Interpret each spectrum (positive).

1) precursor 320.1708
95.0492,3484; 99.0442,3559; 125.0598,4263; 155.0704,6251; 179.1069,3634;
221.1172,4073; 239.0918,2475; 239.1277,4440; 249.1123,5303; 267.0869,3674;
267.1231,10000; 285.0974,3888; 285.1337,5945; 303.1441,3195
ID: Ion C14H26NO7+, likely [M+NH4]+ of C14H22O7; structure open. Estimated probability 0.96. Observed at 0.7 min.
Peak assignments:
  95.0492 = C6H7O+
  99.0442 = C5H7O2+
  155.0704 = C8H11O3+ (C6H15NO4 lost)
  179.1069 = C11H15O2+ (C3H11NO5 lost)
  221.1172 = C13H17O3+ (CH9NO4 lost)
  239.0918 = C12H15O5+ (C2H11NO2 lost)
  239.1277 = C13H19O4+ (CH7NO3 lost)
  249.1123 = C14H17O4+ (H9NO3 lost)
  267.1231 = C14H19O5+ (2 H2O + NH3 lost)
  285.1337 = C14H21O6+ (H2O + NH3 lost)
  303.1441 = C14H23O7+ (NH3 lost)

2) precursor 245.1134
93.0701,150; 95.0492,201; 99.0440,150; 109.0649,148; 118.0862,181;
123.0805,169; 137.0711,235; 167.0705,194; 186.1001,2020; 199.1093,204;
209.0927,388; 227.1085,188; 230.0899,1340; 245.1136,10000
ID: palythine, COC1C(=N)CC(O)(CO)CC1=NCC(=O)O; C10H16N2O5, [M+H]+. No standard was run. Class: Carboxylic acids and derivatives. Estimated probability 1.00. Observed at 0.8 min.
Ranked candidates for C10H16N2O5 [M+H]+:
  palythine, COC1C(=N)CC(O)(CO)CC1=NCC(=O)O: 1.00
  other: 0.00
Peak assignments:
  93.0701 = C7H9+ (C3H8N2O5 lost)
  95.0492 = C6H7O+ (C4H10N2O4 lost)
  99.0440 = C5H7O2+ (C5H10N2O3 lost)
  109.0649 = C7H9O+ (C3H8N2O4 lost)
  118.0862 = C5H12NO2+ (C5H5NO3 lost)
  137.0711 = C7H9N2O+ (C3H8O4 lost)
  167.0705 = C9H11O3+ (CH6N2O2 lost)
  209.0927 = C10H13N2O3+ (2 H2O lost)
  230.0899 = C9H14N2O5+•
  245.1136 = precursor

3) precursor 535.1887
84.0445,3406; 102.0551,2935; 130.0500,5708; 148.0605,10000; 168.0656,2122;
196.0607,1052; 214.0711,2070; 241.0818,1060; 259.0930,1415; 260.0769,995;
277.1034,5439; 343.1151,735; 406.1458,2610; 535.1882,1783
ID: Ion C20H31N4O13+, likely [M+H]+ of C20H30N4O13; structure open. Class: Carboxylic acids and derivatives. Estimated probability 1.00. Observed at 0.9 min.
Ranked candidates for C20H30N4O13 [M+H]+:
  NC(CCC(=O)NC(CCC(=O)NC(CCC(=O)NC(CCC(=O)O)C(=O)O)C(=O)O)C(=O)O)C(=O)O (in silico): 0.15
  NC(CCC(=O)NC(CCC(=O)NC(CCC(=O)O)C(=O)NC(CCC(=O)O)C(=O)O)C(=O)O)C(=O)O: 0.14
  NC(CCC(=O)NC(CCC(=O)O)C(=O)NC(CCC(=O)NC(CCC(=O)O)C(=O)O)C(=O)O)C(=O)O: 0.10
  other: 0.61
Peak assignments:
  84.0445 = C4H6NO+
  102.0551 = C4H8NO2+
  130.0500 = C5H8NO3+
  148.0605 = C5H10NO4+
  168.0656 = C8H10NO3+
  196.0607 = C9H10NO4+
  214.0711 = C9H12NO5+
  241.0818 = C10H13N2O5+
  259.0930 = C10H15N2O6+
  260.0769 = C10H14NO7+
  277.1034 = C10H17N2O7+
  343.1151 = C14H19N2O8+ (C6H12N2O5 lost)
  406.1458 = C15H24N3O10+ (C5H7NO3 lost)
  535.1882 = precursor

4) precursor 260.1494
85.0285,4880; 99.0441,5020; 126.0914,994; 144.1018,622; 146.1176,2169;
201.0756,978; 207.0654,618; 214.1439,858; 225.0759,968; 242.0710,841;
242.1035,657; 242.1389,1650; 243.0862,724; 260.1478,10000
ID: [M+H]+ of CAR 5:1;O, C12H21NO5 (rule-based lipid annotation). Observed at 1.0 min.
Peak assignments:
  85.0285 = C4H5O2+ (C8H17NO3 lost)
  99.0441 = C5H7O2+ (C7H15NO3 lost)
  126.0914 = C7H12NO+ (C5H10O4 lost)
  144.1018 = C7H14NO2+ (C5H8O3 lost)
  146.1176 = C7H16NO2+ (C5H6O3 lost)
  201.0756 = C9H13O5+ (C3H9N lost)
  214.1439 = C11H20NO3+ (CH2O2 lost)
  242.1389 = C12H20NO4+ (H2O lost)
  260.1478 = precursor

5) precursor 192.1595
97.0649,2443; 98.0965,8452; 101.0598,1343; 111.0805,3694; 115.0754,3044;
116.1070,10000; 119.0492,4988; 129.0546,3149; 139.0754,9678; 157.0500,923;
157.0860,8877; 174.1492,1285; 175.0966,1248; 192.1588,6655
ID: Ion C9H22NO3+, likely [M+H]+ of C9H21NO3; structure open. Estimated probability 0.91. Observed at 1.1 min.
Peak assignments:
  97.0649 = C6H9O+ (C3H13NO2 lost)
  98.0965 = C6H12N+ (C3H10O3 lost)
  101.0598 = C5H9O2+ (C4H13NO lost)
  111.0805 = C7H11O+ (C2H11NO2 lost)
  115.0754 = C6H11O2+ (C3H11NO lost)
  116.1070 = C6H14NO+ (C3H8O2 lost)
  174.1492 = C9H20NO2+ (H2O lost)
  192.1588 = precursor

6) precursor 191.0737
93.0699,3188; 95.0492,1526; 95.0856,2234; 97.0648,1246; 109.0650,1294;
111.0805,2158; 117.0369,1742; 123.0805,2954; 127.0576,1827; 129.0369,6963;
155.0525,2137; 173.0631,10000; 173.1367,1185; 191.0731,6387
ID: Composition C8H15O3S+; not identified further. Estimated probability 0.96. Observed at 1.2 min.
Peak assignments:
  93.0699 = C7H9+ (CH6O3S lost)
  95.0492 = C6H7O+ (C2H8O2S lost)
  95.0856 = C7H11+ (CH4O3S lost)
  97.0648 = C6H9O+ (C2H6O2S lost)
  109.0650 = C7H9O+ (CH6O2S lost)
  111.0805 = C7H11O+ (CH4O2S lost)
  117.0369 = C5H9OS+ (C3H6O2 lost)
  127.0576 = C7H11S+ (CH2O2 + H2O lost)
  129.0369 = C6H9OS+ (C2H6O2 lost)
  155.0525 = C8H11OS+ (2 H2O lost)
  173.0631 = C8H13O2S+ (H2O lost)
  191.0731 = precursor

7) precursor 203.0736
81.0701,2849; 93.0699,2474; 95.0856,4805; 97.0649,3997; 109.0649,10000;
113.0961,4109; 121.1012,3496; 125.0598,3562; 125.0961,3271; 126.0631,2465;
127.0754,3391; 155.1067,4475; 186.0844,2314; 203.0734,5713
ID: Composition C9H15O3S+; not identified further. Another ion of the same compound would help confirm this. Estimated probability 0.94. Observed at 1.8 min.
Peak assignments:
  81.0701 = C6H9+ (C3H6O3S lost)
  93.0699 = C7H9+ (C2H6O3S lost)
  95.0856 = C7H11+ (C2H4O3S lost)
  97.0649 = C6H9O+ (C3H6O2S lost)
  109.0649 = C7H9O+ (C2H6O2S lost)
  113.0961 = C7H13O+ (C2H2O2S lost)
  155.1067 = C9H15O2+ (OS lost)
  203.0734 = precursor

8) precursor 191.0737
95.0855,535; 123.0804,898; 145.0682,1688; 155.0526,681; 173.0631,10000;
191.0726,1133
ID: Ion C8H15O3S+, likely [M+H]+ of C8H14O3S; structure open. Estimated probability 0.78. Observed at 2.2 min.
Peak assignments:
  95.0855 = C7H11+ (CH4O3S lost)
  145.0682 = C7H13OS+ (CH2O2 lost)
  155.0526 = C8H11OS+ (2 H2O lost)
  173.0631 = C8H13O2S+ (H2O lost)
  191.0726 = precursor

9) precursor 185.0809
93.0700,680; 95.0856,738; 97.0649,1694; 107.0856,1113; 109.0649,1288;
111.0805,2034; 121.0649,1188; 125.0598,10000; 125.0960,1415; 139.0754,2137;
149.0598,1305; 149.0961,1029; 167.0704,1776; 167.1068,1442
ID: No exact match. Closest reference: Hydroxyphenyllactic acid, O=C(O)C(O)Cc1ccc(O)cc1 ([M+H]+ 183.0652), shifted by +2.0157 (+H2). Ion C9H13O4+, neutral C9H12O4. The formula is firmer than the structure. Observed at 2.5 min.
Peak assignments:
  93.0700 = C7H9+ (C2H4O4 lost)
  95.0856 = C7H11+ (C2H2O4 lost)
  97.0649 = C6H9O+ (C3H4O3 lost)
  109.0649 = C7H9O+ (C2H4O3 lost)
  111.0805 = C7H11O+ (C2H2O3 lost)
  121.0649 = C8H9O+ (CH2O2 + H2O lost)
  149.0598 = C9H9O2+ (2 H2O lost)
  167.0704 = C9H11O3+ (H2O lost)

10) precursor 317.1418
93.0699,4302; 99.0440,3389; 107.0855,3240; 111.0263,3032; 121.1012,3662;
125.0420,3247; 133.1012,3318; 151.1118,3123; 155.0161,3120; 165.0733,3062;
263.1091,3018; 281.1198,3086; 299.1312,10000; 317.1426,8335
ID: Precursor ion composition C15H25O5S+; no structure assigned. Observed at 4.1 min.
Peak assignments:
  93.0699 = C7H9+
  99.0440 = C5H7O2+
  107.0855 = C8H11+
  111.0263 = C6H7S+
  125.0420 = C7H9S+ (C8H16O5 lost)
  151.1118 = C10H15O+ (C5H10O4S lost)
  155.0161 = C7H7O2S+ (C8H18O3 lost)
  165.0733 = C10H13S+ (C5H12O5 lost)
  281.1198 = C15H21O3S+ (2 H2O lost)
  299.1312 = C15H23O4S+ (H2O lost)
  317.1426 = precursor

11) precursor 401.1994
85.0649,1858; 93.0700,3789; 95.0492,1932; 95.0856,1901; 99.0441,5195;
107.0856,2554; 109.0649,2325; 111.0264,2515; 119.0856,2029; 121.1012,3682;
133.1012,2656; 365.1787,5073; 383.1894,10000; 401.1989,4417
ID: Best ion formula, uncertain: C20H33O6S+. Estimated probability 0.89. Observed at 4.6 min.
Peak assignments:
  85.0649 = C5H9O+
  93.0700 = C7H9+
  95.0492 = C6H7O+
  95.0856 = C7H11+
  99.0441 = C5H7O2+
  107.0856 = C8H11+
  109.0649 = C7H9O+
  111.0264 = C6H7S+
  119.0856 = C9H11+
  365.1787 = C20H29O4S+ (2 H2O lost)
  383.1894 = C20H31O5S+ (H2O lost)
  401.1989 = precursor

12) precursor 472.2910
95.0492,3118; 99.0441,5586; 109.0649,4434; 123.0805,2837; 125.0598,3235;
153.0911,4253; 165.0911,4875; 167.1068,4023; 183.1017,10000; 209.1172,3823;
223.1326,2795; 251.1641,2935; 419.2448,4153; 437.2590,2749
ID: Ion C24H42NO8+, likely [M+NH4]+ of C24H38O8; structure open. Estimated probability 0.95. Observed at 7.0 min.
Peak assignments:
  95.0492 = C6H7O+
  99.0441 = C5H7O2+
  109.0649 = C7H9O+
  183.1017 = C10H15O3+
  209.1172 = C12H17O3+
  223.1326 = C13H19O3+
  251.1641 = C15H23O3+
  419.2448 = C24H35O6+ (2 H2O + NH3 lost)

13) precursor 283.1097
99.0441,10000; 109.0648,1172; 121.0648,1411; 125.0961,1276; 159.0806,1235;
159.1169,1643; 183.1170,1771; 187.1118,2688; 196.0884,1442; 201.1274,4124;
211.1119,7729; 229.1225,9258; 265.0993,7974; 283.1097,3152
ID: Composition C15H20ClO3+; not identified further. Estimated probability 0.95. Observed at 7.4 min.
Peak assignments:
  99.0441 = C5H7O2+ (C10H13ClO lost)
  109.0648 = C7H9O+ (C8H11ClO2 lost)
  121.0648 = C8H9O+ (C7H11ClO2 lost)
  159.0806 = C11H11O+ (C4H9ClO2 lost)
  159.1169 = C12H15+ (C3H5ClO3 lost)
  183.1170 = C14H15+ (CH5ClO3 lost)
  187.1118 = C13H15O+ (C2H5ClO2 lost)
  201.1274 = C14H17O+ (CH3ClO2 lost)
  211.1119 = C15H15O+ (H5ClO2 lost)
  229.1225 = C15H17O2+ (H3ClO lost)
  265.0993 = C15H18ClO2+ (H2O lost)
  283.1097 = precursor

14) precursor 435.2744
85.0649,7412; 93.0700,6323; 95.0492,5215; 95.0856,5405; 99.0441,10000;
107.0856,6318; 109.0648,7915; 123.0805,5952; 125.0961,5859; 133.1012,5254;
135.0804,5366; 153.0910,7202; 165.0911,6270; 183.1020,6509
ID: Composition C25H39O6+; not identified further. Estimated probability 0.99. Observed at 8.1 min.
Peak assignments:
  85.0649 = C5H9O+
  93.0700 = C7H9+
  95.0492 = C6H7O+
  95.0856 = C7H11+
  99.0441 = C5H7O2+
  107.0856 = C8H11+
  109.0648 = C7H9O+
  183.1020 = C10H15O3+

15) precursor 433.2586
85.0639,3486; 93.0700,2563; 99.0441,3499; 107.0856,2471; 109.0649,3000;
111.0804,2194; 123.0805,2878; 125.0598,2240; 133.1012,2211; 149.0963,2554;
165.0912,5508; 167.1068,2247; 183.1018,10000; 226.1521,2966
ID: Composition C25H37O6+; not identified further. Estimated probability 0.91. Observed at 8.9 min.
Peak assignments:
  85.0639 = C5H9O+
  93.0700 = C7H9+
  99.0441 = C5H7O2+
  107.0856 = C8H11+
  109.0649 = C7H9O+
  111.0804 = C7H11O+
  183.1018 = C10H15O3+

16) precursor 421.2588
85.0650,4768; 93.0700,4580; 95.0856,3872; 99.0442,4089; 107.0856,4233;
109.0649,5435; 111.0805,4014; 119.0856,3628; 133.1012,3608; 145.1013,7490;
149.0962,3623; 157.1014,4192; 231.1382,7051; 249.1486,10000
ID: Composition C24H37O6+; not identified further. Estimated probability 0.96. Observed at 9.2 min.
Peak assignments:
  85.0650 = C5H9O+
  93.0700 = C7H9+
  95.0856 = C7H11+
  99.0442 = C5H7O2+
  107.0856 = C8H11+
  109.0649 = C7H9O+
  111.0805 = C7H11O+
  119.0856 = C9H11+
  157.1014 = C12H13+
  231.1382 = C15H19O2+ (C9H18O4 lost)
  249.1486 = C15H21O3+ (C9H16O3 lost)

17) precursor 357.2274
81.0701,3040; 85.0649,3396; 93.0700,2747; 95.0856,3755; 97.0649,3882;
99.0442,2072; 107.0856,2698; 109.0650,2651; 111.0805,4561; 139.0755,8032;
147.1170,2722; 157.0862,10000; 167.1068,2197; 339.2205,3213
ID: Ion C19H33O6+, likely [M+H]+ of C19H32O6; structure open. Estimated probability 0.86. Observed at 9.5 min.
Peak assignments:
  81.0701 = C6H9+
  85.0649 = C5H9O+
  93.0700 = C7H9+
  95.0856 = C7H11+
  97.0649 = C6H9O+
  99.0442 = C5H7O2+
  107.0856 = C8H11+
  109.0650 = C7H9O+
  111.0805 = C7H11O+
  147.1170 = C11H15+
  157.0862 = C8H13O3+

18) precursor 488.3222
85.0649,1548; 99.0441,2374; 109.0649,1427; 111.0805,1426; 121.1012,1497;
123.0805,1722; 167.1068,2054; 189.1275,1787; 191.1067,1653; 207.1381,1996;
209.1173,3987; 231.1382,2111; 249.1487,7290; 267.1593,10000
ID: Ion C25H46NO8+, likely [M+NH4]+ of C25H42O8; structure open. Estimated probability 0.93. Observed at 9.5 min.
Peak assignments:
  85.0649 = C5H9O+
  99.0441 = C5H7O2+
  109.0649 = C7H9O+
  111.0805 = C7H11O+
  189.1275 = C13H17O+
  191.1067 = C12H15O2+
  207.1381 = C13H19O2+
  209.1173 = C12H17O3+
  231.1382 = C15H19O2+
  249.1487 = C15H21O3+
  267.1593 = C15H23O4+

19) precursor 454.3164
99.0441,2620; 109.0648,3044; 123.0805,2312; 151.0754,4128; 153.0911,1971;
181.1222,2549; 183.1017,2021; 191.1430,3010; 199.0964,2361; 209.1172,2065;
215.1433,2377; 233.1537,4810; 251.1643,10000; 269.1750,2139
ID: Composition C25H44NO6+; not identified further. Estimated probability 0.97. Observed at 9.6 min.
Peak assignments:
  99.0441 = C5H7O2+
  109.0648 = C7H9O+
  151.0754 = C9H11O2+
  181.1222 = C11H17O2+
  183.1017 = C10H15O3+
  191.1430 = C13H19O+
  199.0964 = C10H15O4+
  209.1172 = C12H17O3+
  215.1433 = C15H19O+
  233.1537 = C15H21O2+
  251.1643 = C15H23O3+
  269.1750 = C15H25O4+ (C10H19NO2 lost)

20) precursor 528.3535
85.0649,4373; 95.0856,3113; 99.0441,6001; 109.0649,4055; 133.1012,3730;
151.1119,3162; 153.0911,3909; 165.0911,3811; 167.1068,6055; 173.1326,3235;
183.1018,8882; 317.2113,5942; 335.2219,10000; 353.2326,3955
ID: Ion C28H50NO8+, likely [M+NH4]+ of C28H46O8; structure open. Estimated probability 0.96. Observed at 9.7 min.
Peak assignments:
  85.0649 = C5H9O+
  95.0856 = C7H11+
  99.0441 = C5H7O2+
  109.0649 = C7H9O+
  151.1119 = C10H15O+
  173.1326 = C13H17+
  183.1018 = C10H15O3+
  335.2219 = C20H31O4+ (C8H19NO4 lost)
  353.2326 = C20H33O5+ (C8H17NO3 lost)

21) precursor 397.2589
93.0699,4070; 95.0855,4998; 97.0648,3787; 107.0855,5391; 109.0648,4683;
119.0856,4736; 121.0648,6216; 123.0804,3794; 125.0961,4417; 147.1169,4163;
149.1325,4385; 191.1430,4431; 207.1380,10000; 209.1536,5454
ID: Composition C22H37O6+; not identified further. Estimated probability 0.93. Observed at 9.9 min.
Peak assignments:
  93.0699 = C7H9+
  95.0855 = C7H11+
  97.0648 = C6H9O+
  107.0855 = C8H11+
  109.0648 = C7H9O+
  119.0856 = C9H11+
  121.0648 = C8H9O+
  147.1169 = C11H15+
  149.1325 = C11H17+
  191.1430 = C13H19O+
  207.1380 = C13H19O2+ (C9H18O4 lost)
  209.1536 = C13H21O2+ (C9H16O4 lost)

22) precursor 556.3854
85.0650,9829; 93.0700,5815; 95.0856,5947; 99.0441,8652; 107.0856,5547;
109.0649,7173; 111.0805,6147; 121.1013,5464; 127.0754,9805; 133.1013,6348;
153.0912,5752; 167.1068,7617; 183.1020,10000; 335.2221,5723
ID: Ion C30H54NO8+, likely [M+NH4]+ of C30H50O8; structure open. Estimated probability 0.90. Observed at 10.2 min.
Peak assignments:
  85.0650 = C5H9O+
  93.0700 = C7H9+
  95.0856 = C7H11+
  99.0441 = C5H7O2+
  107.0856 = C8H11+
  109.0649 = C7H9O+
  111.0805 = C7H11O+
  183.1020 = C10H15O3+
  335.2221 = C20H31O4+

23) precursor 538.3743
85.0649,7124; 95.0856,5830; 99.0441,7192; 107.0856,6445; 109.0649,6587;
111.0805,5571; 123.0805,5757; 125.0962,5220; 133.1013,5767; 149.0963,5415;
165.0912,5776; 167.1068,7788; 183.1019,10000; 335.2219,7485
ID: Ion C30H52NO7+, likely [M+NH4]+ of C30H48O7; structure open. Estimated probability 0.91. Observed at 10.3 min.
Peak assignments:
  85.0649 = C5H9O+
  95.0856 = C7H11+
  99.0441 = C5H7O2+
  107.0856 = C8H11+
  109.0649 = C7H9O+
  111.0805 = C7H11O+
  183.1019 = C10H15O3+
  335.2219 = C20H31O4+

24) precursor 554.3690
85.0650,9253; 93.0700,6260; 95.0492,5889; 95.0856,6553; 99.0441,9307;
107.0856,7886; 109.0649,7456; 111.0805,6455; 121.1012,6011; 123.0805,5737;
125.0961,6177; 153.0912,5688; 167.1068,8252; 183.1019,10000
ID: Ion C30H52NO8+, likely [M+NH4]+ of C30H48O8; structure open. Estimated probability 0.92. Observed at 10.3 min.
Peak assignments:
  85.0650 = C5H9O+
  93.0700 = C7H9+
  95.0492 = C6H7O+
  95.0856 = C7H11+
  99.0441 = C5H7O2+
  107.0856 = C8H11+
  109.0649 = C7H9O+
  111.0805 = C7H11O+
  183.1019 = C10H15O3+

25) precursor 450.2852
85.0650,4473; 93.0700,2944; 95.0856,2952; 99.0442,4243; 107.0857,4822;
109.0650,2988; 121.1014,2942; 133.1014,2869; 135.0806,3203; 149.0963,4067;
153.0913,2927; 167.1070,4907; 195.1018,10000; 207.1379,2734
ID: Composition C25H40NO6+; not identified further. Estimated probability 1.00. Observed at 10.4 min.
Peak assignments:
  85.0650 = C5H9O+
  93.0700 = C7H9+
  95.0856 = C7H11+
  99.0442 = C5H7O2+
  107.0857 = C8H11+
  109.0650 = C7H9O+
  195.1018 = C11H15O3+
  207.1379 = C13H19O2+

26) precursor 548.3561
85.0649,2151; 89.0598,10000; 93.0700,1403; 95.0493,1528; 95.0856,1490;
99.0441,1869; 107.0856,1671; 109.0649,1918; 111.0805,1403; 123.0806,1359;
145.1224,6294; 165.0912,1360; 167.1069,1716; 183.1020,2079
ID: Composition C31H50NO7+; not identified further. Another ion of the same compound would help confirm this. Estimated probability 0.93. Observed at 10.5 min.
Peak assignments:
  85.0649 = C5H9O+
  93.0700 = C7H9+
  95.0493 = C6H7O+
  95.0856 = C7H11+
  99.0441 = C5H7O2+
  107.0856 = C8H11+
  109.0649 = C7H9O+
  111.0805 = C7H11O+
  145.1224 = C8H17O2+
  183.1020 = C10H15O3+

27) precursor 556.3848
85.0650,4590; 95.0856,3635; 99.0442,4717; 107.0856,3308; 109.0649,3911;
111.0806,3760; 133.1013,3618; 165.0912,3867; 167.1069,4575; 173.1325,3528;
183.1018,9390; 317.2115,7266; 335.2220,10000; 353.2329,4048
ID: Ion C30H54NO8+, likely [M+NH4]+ of C30H50O8; structure open. Estimated probability 0.90. Observed at 10.6 min.
Peak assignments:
  85.0650 = C5H9O+
  95.0856 = C7H11+
  99.0442 = C5H7O2+
  107.0856 = C8H11+
  109.0649 = C7H9O+
  111.0806 = C7H11O+
  173.1325 = C13H17+
  183.1018 = C10H15O3+
  335.2220 = C20H31O4+
  353.2329 = C20H33O5+

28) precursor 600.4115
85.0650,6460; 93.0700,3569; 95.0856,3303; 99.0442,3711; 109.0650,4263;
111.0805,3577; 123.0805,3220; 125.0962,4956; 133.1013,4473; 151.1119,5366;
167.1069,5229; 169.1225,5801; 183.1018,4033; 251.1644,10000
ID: Ion C32H58NO9+, likely [M+NH4]+ of C32H54O9; structure open. Estimated probability 0.96. Observed at 10.6 min.
Peak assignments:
  85.0650 = C5H9O+
  93.0700 = C7H9+
  95.0856 = C7H11+
  99.0442 = C5H7O2+
  109.0650 = C7H9O+
  111.0805 = C7H11O+
  151.1119 = C10H15O+
  169.1225 = C10H17O2+
  183.1018 = C10H15O3+
  251.1644 = C15H23O3+

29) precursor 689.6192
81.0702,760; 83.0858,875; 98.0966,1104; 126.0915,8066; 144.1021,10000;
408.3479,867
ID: Formula only (level 4): ion C43H81N2O4+; adduct uncertain. Observed at 12.0 min.
Peak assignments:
  81.0702 = C6H9+
  83.0858 = C6H11+
  98.0966 = C6H12N+
  126.0915 = C7H12NO+
  144.1021 = C7H14NO2+
  408.3479 = C25H46NO3+

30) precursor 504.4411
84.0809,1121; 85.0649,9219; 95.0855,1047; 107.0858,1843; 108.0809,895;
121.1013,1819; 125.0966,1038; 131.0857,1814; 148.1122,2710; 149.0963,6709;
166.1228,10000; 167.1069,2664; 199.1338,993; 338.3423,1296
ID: Composition C32H58NO3+; not identified further. Estimated probability 0.98. Observed at 12.3 min.
Peak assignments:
  84.0809 = C5H10N+
  85.0649 = C5H9O+
  95.0855 = C7H11+
  107.0858 = C8H11+
  108.0809 = C7H10N+
  131.0857 = C10H11+
  148.1122 = C10H14N+
  166.1228 = C10H16NO+
  199.1338 = C11H19O3+
  338.3423 = C22H44NO+ (C10H14O2 lost)

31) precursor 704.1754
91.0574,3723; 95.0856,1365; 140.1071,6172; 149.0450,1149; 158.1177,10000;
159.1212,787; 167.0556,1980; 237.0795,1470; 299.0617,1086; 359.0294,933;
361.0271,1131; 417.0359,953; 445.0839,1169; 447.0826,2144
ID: Best formula C29H32F3N3O12S as [M+H]+; not identified further. Observed at 12.7 min.
Peak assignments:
  91.0574 = C4H11S+
  95.0856 = C7H11+
  140.1071 = C8H14NO+
  149.0450 = C5H9O5+
  158.1177 = C8H16NO2+
  167.0556 = C5H11O6+
  237.0795 = C9H17O5S+

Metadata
Source given for the study: environmental samples
Acquired on: Q Exactive
Preparation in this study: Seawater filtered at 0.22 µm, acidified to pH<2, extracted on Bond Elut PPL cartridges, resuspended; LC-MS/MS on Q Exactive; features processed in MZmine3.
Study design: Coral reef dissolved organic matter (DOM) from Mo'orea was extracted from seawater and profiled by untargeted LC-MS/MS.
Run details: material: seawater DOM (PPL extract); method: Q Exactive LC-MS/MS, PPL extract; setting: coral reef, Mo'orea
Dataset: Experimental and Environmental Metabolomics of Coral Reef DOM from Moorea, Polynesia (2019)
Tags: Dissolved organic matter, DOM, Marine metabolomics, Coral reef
